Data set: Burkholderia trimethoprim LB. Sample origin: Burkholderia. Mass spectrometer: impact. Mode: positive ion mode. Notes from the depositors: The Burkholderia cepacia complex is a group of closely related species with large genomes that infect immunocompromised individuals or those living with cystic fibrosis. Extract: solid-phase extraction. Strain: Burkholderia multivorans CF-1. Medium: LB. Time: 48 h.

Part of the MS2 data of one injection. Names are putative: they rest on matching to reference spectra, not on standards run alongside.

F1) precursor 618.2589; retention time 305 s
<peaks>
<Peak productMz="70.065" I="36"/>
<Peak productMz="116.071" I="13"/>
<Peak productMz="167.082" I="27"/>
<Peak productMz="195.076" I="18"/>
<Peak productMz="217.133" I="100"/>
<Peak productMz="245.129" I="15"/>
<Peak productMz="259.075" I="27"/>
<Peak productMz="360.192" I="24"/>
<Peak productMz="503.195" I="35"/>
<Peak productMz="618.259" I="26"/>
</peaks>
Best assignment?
Ion C29H40N5O8S+, likely [M+H]+ of C29H39N5O8S; structure open. (p = 0.98).
Assigned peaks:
618.259: C29H40N5O8S+ (precursor)
503.195: C24H31N4O6S+
360.192: C19H26N3O4+
245.129: C14H17N2O2+
217.133: C13H17N2O+
195.076: C9H11N2O3+
167.082: C8H11N2O2+
116.071: C5H10NO2+
70.065: C4H8N+
Possible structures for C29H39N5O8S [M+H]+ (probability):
12% CS(=O)CCC(NC(=O)C1CCC(=O)N1)C(=O)N1CCCC1C(=O)NC(Cc1ccccc1)C(=O)N1CCCC1C(=O)O (in silico)
88% something else

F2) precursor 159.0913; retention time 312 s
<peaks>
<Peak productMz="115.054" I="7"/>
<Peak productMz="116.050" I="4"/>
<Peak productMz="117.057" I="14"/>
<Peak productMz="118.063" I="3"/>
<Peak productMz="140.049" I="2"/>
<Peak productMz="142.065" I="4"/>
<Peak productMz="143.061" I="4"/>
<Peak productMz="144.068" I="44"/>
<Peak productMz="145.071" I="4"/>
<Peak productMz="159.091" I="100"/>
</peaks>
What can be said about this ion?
Ion C10H11N2+, likely [M+H]+ of C10H10N2; structure open. (p = 0.98).
Assigned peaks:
159.091: C10H11N2+ (precursor)
144.068: C9H8N2+•
143.061: C9H7N2+ loss of CH4
142.065: C10H8N+ loss of NH3
117.057: C8H7N+•
116.050: C8H6N+ loss of C2H5N
115.054: C9H7+ loss of CH4N2

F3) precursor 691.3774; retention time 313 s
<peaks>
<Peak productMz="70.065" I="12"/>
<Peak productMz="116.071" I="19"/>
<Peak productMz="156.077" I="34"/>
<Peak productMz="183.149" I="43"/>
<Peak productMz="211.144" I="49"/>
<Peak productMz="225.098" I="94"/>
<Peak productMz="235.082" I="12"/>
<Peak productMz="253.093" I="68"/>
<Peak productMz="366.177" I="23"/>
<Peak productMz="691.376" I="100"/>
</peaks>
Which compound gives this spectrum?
Ion C32H51N8O9+, likely [M+H]+ of C32H50N8O9; structure open. (p = 0.94).
Assigned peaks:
691.376: C32H51N8O9+ (precursor)
366.177: C16H24N5O5+
235.082: C10H11N4O3+
225.098: C9H13N4O3+
211.144: C11H19N2O2+
183.149: C10H19N2O+
156.077: C6H10N3O2+
116.071: C5H10NO2+
70.065: C4H8N+

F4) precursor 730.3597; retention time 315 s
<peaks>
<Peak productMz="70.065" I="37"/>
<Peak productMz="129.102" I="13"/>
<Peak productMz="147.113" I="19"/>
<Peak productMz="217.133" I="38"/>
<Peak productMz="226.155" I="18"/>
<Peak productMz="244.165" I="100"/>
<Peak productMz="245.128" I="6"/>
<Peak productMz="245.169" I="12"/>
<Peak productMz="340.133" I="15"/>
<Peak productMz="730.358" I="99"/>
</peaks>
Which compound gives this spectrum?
Ion C35H52N7O8S+, likely [M+H]+ of C35H51N7O8S; structure open. (p = 0.99).
Assigned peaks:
730.358: C35H52N7O8S+ (precursor)
245.128: C14H17N2O2+
244.165: C11H22N3O3+
226.155: C11H20N3O2+
217.133: C13H17N2O+
147.113: C6H15N2O2+
129.102: C6H13N2O+
70.065: C4H8N+

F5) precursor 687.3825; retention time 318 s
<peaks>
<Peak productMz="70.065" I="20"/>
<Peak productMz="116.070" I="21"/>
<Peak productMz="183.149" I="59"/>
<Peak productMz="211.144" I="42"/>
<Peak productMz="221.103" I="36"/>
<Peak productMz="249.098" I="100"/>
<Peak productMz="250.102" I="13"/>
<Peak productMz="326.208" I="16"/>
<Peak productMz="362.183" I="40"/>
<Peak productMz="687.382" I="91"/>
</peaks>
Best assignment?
Ion C33H51N8O8+, likely [M+H]+ of C33H50N8O8; structure open. (p = 0.92).
Assigned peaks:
687.382: C33H51N8O8+ (precursor)
362.183: C17H24N5O4+
326.208: C17H24N7+
249.098: C11H13N4O3+
221.103: C10H13N4O2+
211.144: C11H19N2O2+
183.149: C10H19N2O+
116.070: C5H10NO2+
70.065: C4H8N+

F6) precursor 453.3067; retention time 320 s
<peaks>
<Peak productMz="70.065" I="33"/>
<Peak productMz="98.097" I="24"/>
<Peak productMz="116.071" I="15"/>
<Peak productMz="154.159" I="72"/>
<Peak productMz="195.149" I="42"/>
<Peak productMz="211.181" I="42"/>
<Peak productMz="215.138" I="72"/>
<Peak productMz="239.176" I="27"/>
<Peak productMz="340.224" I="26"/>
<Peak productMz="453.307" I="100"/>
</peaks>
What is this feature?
Ion C23H41N4O5+, likely [M+H]+ of C23H40N4O5; structure open. (p = 0.93).
Assigned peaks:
453.307: C23H41N4O5+ (precursor)
340.224: C17H30N3O4+
239.176: C13H23N2O2+
215.138: C10H19N2O3+
211.181: C12H23N2O+
195.149: C11H19N2O+
154.159: C10H20N+
116.071: C5H10NO2+
98.097: C6H12N+
70.065: C4H8N+

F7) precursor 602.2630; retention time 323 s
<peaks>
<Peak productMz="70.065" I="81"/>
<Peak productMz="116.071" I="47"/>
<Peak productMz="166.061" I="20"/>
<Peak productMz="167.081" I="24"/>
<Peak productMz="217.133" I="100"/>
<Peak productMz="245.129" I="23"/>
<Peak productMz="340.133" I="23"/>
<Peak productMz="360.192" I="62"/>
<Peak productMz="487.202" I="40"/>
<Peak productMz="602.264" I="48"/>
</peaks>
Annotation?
Ion C29H40N5O7S+, likely [M+H]+ of C29H39N5O7S; structure open. (p = 0.99).
Assigned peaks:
602.264: C29H40N5O7S+ (precursor)
360.192: C19H26N3O4+
340.133: C15H22N3O4S+
245.129: C14H17N2O2+
217.133: C13H17N2O+
167.081: C8H11N2O2+
166.061: C7H8N3O2+
116.071: C5H10NO2+
70.065: C4H8N+
Possible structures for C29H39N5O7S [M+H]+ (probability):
17% CSCCC(NC(=O)C1CCC(=O)N1)C(=O)N1CCCC1C(=O)NC(Cc1ccccc1)C(=O)N1CCCC1C(=O)O (in silico)
83% something else

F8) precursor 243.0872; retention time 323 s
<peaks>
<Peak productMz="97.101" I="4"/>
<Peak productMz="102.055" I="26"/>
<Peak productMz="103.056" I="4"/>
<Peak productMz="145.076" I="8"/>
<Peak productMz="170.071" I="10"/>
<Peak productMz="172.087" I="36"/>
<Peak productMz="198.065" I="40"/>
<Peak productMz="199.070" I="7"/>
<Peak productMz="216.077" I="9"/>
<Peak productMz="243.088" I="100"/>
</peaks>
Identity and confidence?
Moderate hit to lumichrome, Cc1cc2nc3[nH]c(=O)[nH]c(=O)c3nc2cc1C; C12H10N4O2 as [M+H]+. The formula is firmer than the structure.
Assigned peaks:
243.088: C12H11N4O2+ (precursor)
216.077: C11H10N3O2+ loss of HCN
198.065: C11H8N3O+ loss of CH3NO
172.087: C10H10N3+ loss of C2HNO2
170.071: C10H8N3+ loss of C2H3NO2
145.076: C9H9N2+ loss of C3H2N2O2

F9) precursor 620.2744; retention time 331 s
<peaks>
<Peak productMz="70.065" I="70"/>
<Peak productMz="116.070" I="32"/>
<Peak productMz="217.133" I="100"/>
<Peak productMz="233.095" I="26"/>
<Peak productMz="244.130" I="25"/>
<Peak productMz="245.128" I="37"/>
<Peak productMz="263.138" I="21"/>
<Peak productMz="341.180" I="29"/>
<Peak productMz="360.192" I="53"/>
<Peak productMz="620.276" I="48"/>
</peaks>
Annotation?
Ion C29H42N5O8S+, likely [M+H]+ of C29H41N5O8S; structure open. (p = 0.97).
Assigned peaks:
620.276: C29H42N5O8S+ (precursor)
341.180: C19H25N4S+
263.138: C14H19N2O3+
245.128: C14H17N2O2+
217.133: C13H17N2O+
116.070: C5H10NO2+
70.065: C4H8N+
Possible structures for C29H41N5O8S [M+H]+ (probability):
22% CSCCC(NC(=O)C(N)CCC(=O)O)C(=O)N1CCCC1C(=O)NC(Cc1ccccc1)C(=O)N1CCCC1C(=O)O (in silico)
78% something else

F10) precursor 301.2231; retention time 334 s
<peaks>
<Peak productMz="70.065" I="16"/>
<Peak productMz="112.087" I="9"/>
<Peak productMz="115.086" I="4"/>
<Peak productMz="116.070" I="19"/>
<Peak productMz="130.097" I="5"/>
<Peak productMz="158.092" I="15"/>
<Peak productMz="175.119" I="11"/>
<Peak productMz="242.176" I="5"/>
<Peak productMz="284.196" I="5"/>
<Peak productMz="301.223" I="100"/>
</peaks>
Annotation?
C14H28N4O3, [M+H]+, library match (level 2). SMILES CCCCCCCC(=O)NC(CCCN=C(N)N)C(=O)O.
Assigned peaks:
301.223: C14H29N4O3+ (precursor)
284.196: C14H26N3O3+ loss of NH3
242.176: C13H24NO3+ (*CCCC(NC(=O)CCCCCCC)C(=O)O)
175.119: C6H15N4O2+ (*NC(CCCN=C(N)N)C(=O)O)
158.092: C6H12N3O2+ (*C(CCCN=C(N)N)C(=O)O)
130.097: C5H12N3O+
116.070: C5H10NO2+
115.086: C5H11N2O+
112.087: C5H10N3+
70.065: C4H8N+

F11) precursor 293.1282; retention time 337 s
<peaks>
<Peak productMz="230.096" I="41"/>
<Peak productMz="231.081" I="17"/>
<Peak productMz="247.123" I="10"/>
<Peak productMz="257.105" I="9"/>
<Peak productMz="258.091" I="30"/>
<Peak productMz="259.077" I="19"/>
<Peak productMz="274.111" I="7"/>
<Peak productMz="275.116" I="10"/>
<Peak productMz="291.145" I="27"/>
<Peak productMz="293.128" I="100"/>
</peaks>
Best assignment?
Ion C18H17N2O2+, likely [M+H]+ of C18H16N2O2; structure open. (p = 0.98).
Assigned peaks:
293.128: C18H17N2O2+ (precursor)
274.111: C18H14N2O+•
258.091: C18H12NO+ loss of H2O + NH3
247.123: C17H15N2+ loss of CH2O2
231.081: C17H11O+ loss of CH6N2O
230.096: C17H12N+ loss of CH5NO2
Possible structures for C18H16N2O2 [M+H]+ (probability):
5% Nc1cc(-c2ccc(-c3ccc(O)c(N)c3)cc2)ccc1O (in silico)
4% 2-amino-5-[3-(4-amino-3-hydroxyphenyl)phenyl]phenol, Nc1ccc(-c2cccc(-c3ccc(N)c(O)c3)c2)cc1O
4% 2-amino-4-[3-(3-amino-4-hydroxyphenyl)phenyl]phenol, Nc1cc(-c2cccc(-c3ccc(O)c(N)c3)c2)ccc1O
3% 2-amino-5-[2-(4-amino-3-hydroxyphenyl)phenyl]phenol, Nc1ccc(-c2ccccc2-c2ccc(N)c(O)c2)cc1O
3% 2-amino-5-[4-(4-amino-3-hydroxyphenyl)phenyl]phenol, Nc1ccc(-c2ccc(-c3ccc(N)c(O)c3)cc2)cc1O
81% something else

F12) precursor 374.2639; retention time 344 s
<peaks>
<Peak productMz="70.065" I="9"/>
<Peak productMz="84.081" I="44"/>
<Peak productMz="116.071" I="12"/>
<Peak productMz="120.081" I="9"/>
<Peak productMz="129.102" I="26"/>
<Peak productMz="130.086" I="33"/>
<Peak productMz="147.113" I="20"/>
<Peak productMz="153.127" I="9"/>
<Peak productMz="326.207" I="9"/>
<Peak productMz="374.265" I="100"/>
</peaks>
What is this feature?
Ion C18H36N3O5+, likely [M+H]+ of C18H35N3O5; structure open. (p = 0.93).
Assigned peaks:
374.265: C18H36N3O5+ (precursor)
326.207: C16H28N3O4+ loss of C2H8O
153.127: C10H17O+
147.113: C6H15N2O2+
130.086: C6H12NO2+
129.102: C6H13N2O+
120.081: C8H10N+
116.071: C5H10NO2+
84.081: C5H10N+
70.065: C4H8N+
Possible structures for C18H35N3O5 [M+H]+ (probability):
19% CCCCCCCC(O)CC(=O)NCC(=O)NC(CCCCN)C(=O)O (in silico)
81% something else

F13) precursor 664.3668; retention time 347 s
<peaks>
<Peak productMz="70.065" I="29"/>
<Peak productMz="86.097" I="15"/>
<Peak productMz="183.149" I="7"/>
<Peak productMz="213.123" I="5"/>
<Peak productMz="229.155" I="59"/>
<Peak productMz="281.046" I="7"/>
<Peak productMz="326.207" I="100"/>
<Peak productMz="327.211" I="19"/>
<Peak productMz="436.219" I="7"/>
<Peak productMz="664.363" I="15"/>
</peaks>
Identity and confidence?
Ion C31H50N7O9+, likely [M+H]+ of C31H49N7O9; structure open. (p = 0.93).
Assigned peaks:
664.363: C31H50N7O9+ (precursor)
436.219: C20H30N5O6+
326.207: C16H28N3O4+
229.155: C11H21N2O3+
213.123: C10H17N2O3+
183.149: C10H19N2O+
86.097: C5H12N+
70.065: C4H8N+

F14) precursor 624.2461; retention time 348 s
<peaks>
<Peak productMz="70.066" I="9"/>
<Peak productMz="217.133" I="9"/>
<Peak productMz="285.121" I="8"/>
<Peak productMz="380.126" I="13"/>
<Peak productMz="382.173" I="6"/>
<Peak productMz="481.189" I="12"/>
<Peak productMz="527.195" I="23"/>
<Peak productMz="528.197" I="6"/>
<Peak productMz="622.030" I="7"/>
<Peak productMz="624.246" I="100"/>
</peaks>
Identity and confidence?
Ion C29H39N5NaO7S+, likely [M+Na]+ of C29H39N5O7S; structure open. (p = 0.97).
Assigned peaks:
624.246: C29H39N5NaO7S+ (precursor)
527.195: C26H31N4O6S+ loss of C3H8NNaO
481.189: C25H29N4O4S+
285.121: C14H18N2NaO3+
217.133: C13H17N2O+
70.066: C4H8N+
Possible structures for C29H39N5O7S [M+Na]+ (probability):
15% CSCCC(NC(=O)C1CCC(=O)N1)C(=O)N1CCCC1C(=O)NC(Cc1ccccc1)C(=O)N1CCCC1C(=O)O (in silico)
85% something else

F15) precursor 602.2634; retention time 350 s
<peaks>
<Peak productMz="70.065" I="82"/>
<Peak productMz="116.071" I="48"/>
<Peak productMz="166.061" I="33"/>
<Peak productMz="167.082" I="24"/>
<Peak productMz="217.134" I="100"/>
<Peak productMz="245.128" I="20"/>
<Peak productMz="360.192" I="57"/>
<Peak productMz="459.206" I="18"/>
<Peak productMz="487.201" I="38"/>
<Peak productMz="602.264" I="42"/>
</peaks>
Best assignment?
Ion C29H40N5O7S+, likely [M+H]+ of C29H39N5O7S; structure open. (p = 0.99).
Assigned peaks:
602.264: C29H40N5O7S+ (precursor)
487.201: C24H31N4O5S+
459.206: C23H31N4O4S+
245.128: C14H17N2O2+
217.134: C13H17N2O+
167.082: C8H11N2O2+
166.061: C7H8N3O2+
116.071: C5H10NO2+
70.065: C4H8N+
Possible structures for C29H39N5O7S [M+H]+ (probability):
17% CSCCC(NC(=O)C1CCC(=O)N1)C(=O)N1CCCC1C(=O)NC(Cc1ccccc1)C(=O)N1CCCC1C(=O)O (in silico)
83% something else

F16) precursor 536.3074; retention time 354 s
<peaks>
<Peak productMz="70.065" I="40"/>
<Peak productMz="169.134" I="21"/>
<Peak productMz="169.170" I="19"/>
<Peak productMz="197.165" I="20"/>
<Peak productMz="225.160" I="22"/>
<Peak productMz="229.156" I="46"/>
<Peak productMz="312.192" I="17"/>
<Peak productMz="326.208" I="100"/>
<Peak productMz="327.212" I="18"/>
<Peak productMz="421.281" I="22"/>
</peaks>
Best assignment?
Ion C26H42N5O7+, likely [M+H]+ of C26H41N5O7; structure open. (p = 0.96).
Assigned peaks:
421.281: C22H37N4O4+
326.208: C16H28N3O4+
312.192: C15H26N3O4+
225.160: C12H21N2O2+
197.165: C11H21N2O+
169.170: C10H21N2+
169.134: C9H17N2O+
70.065: C4H8N+

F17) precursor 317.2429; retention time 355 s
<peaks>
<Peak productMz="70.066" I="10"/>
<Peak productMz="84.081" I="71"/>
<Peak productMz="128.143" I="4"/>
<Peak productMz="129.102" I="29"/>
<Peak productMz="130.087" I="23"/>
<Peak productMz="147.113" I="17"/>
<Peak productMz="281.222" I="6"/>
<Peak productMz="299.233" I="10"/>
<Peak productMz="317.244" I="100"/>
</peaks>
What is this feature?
Ion C16H33N2O4+, likely [M+H]+ of C16H32N2O4; structure open. (p = 1.00).
Assigned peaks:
317.244: C16H33N2O4+ (precursor)
299.233: C16H31N2O3+ loss of H2O
281.222: C16H29N2O2+ loss of 2 H2O
147.113: C6H15N2O2+
129.102: C6H13N2O+
128.143: C8H18N+
84.081: C5H10N+
70.066: C4H8N+
Possible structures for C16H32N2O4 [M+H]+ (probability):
7% 3-hydroxydecanoyl lysine, CCCCCCCC(O)CC(=O)NC(CCCCN)C(=O)O (in silico)
7% 3-hydroxyundecanoyl ornithine, CCCCCCCCC(O)CC(=O)NC(CCCN)C(=O)O
86% something else

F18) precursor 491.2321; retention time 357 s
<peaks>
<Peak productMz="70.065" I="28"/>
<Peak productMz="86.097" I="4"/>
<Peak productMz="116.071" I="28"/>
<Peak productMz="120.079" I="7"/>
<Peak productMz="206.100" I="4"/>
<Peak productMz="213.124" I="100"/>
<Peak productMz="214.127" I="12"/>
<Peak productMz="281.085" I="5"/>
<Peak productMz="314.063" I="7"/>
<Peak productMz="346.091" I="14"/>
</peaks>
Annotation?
Ion C24H35N4O5S+, likely [M+H]+ of C24H34N4O5S; structure open. (p = 0.98).
Assigned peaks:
213.124: C10H17N2O3+
116.071: C5H10NO2+
86.097: C5H12N+
70.065: C4H8N+
Possible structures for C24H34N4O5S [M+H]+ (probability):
21% CSCCC(N)C(=O)NC(Cc1ccccc1)C(=O)N1CCCC1C(=O)N1CCCC1C(=O)O (in silico)
79% something else

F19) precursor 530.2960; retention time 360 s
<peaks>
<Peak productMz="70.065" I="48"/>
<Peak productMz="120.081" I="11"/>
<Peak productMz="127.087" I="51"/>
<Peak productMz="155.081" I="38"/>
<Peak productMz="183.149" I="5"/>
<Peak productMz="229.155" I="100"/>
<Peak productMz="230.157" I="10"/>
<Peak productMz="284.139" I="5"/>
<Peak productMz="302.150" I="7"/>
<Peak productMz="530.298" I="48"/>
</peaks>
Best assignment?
Ion C27H40N5O6+, likely [M+H]+ of C27H39N5O6; structure open. Likely class: Polypeptides. (p = 1.00).
Assigned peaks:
530.298: C27H40N5O6+ (precursor)
302.150: C16H20N3O3+
284.139: C16H18N3O2+
229.155: C11H21N2O3+
183.149: C10H19N2O+
155.081: C7H11N2O2+
127.087: C6H11N2O+
120.081: C8H10N+
70.065: C4H8N+
Possible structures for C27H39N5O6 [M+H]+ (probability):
49% CCC(C)C(NC(=O)C1CCCN1C(=O)C(Cc1ccccc1)NC(=O)C1CCCN1C(=O)CN)C(=O)O
21% CC(C)CC(NC(=O)C1CCCN1C(=O)C(Cc1ccccc1)NC(=O)C1CCCN1C(=O)CN)C(=O)O
30% something else

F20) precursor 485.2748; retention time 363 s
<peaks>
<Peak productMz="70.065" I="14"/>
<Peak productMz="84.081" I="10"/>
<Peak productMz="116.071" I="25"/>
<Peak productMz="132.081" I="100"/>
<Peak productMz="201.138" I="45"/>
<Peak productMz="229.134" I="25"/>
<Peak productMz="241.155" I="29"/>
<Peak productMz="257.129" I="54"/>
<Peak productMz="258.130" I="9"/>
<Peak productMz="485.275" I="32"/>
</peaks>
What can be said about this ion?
The ion is C26H37N4O5+. Likely class: Carboxylic acids and derivatives. (p = 0.92).
Assigned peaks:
485.275: C26H37N4O5+ (precursor)
257.129: C15H17N2O2+
229.134: C14H17N2O+
201.138: C13H17N2+
132.081: C9H10N+
116.071: C5H10NO2+
84.081: C5H10N+
70.065: C4H8N+
